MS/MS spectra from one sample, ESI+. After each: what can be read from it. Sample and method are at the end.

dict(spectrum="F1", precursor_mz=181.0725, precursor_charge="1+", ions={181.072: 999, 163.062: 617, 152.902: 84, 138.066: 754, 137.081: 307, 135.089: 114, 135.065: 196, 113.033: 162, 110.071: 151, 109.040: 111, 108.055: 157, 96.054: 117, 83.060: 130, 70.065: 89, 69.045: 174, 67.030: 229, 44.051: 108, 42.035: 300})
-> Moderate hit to Theobromine, Cn1cnc2c1c(=O)[nH]c(=O)n2C; C7H8N4O2 as [M+H]+. The formula is firmer than the structure. Class: Imidazopyrimidines.
Annotated peaks: 67.030 C3H3N2+ (loss of C4H6N2O2); 69.045 C3H5N2+ (loss of C4H4N2O2); 83.060 C4H7N2+ (loss of C3H2N2O2); 108.055 C5H6N3+ (loss of C2H3NO2); 109.040 C5H5N2O+ (loss of C2H4N2O); 110.071 C5H8N3+ (loss of C2HNO2); 113.033 C4H5N2O2+ (loss of C3H4N2); 135.065 C6H7N4+ (loss of CH2O2); 137.081 C6H9N4+ (loss of CO2); 138.066 C6H8N3O+ (loss of HNCO); 163.062 C7H7N4O+ (loss of H2O); 181.072 precursor

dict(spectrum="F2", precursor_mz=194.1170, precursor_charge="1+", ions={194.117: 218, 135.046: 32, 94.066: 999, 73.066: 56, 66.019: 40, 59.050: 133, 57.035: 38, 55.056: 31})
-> The ion is C11H16NO2+.
Annotated peaks: 59.050 C3H7O+ (loss of C8H9NO); 73.066 C4H9O+ (loss of C7H7NO); 94.066 C6H8N+ (loss of C5H8O2); 194.117 precursor

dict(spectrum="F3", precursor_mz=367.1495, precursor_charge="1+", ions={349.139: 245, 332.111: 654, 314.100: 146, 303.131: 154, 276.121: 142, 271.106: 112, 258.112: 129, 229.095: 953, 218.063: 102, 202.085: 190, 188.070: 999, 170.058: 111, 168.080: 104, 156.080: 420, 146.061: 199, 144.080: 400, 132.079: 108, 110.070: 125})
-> Tentative: 1-beta-D-Glucopyranosyl-L-tryptophan (C17H22N2O7, [M+H]+), O1C(CO)C(O)C(O)C(O)C1n1cc(CC(N)C(=O)O)c2ccccc21, or a close isomer. (Nucleoside and nucleotide analogues).
Annotated peaks: 132.079 C9H10N+; 144.080 C10H10N+; 146.061 C9H8NO+; 156.080 C11H10N+; 168.080 C12H10N+ (loss of C5H13NO7); 170.058 C11H8NO+ (loss of C6H15NO6); 188.070 C11H10NO2+ (loss of C6H13NO5); 202.085 C12H12NO2+ (loss of C5H11NO5); 229.095 C13H13N2O2+ (loss of C4H10O5); 258.112 C15H16NO3+ (loss of C2H7NO4); 276.121 C15H18NO4+ (loss of C2H5NO3); 314.100 C17H16NO5+ (loss of 2 H2O + NH3); 332.111 C17H18NO6+ (loss of H2O + NH3)

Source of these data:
Sample origin: Homo sapiens
Mass spectrometer: 6545 Q-TOF LC/MS
Study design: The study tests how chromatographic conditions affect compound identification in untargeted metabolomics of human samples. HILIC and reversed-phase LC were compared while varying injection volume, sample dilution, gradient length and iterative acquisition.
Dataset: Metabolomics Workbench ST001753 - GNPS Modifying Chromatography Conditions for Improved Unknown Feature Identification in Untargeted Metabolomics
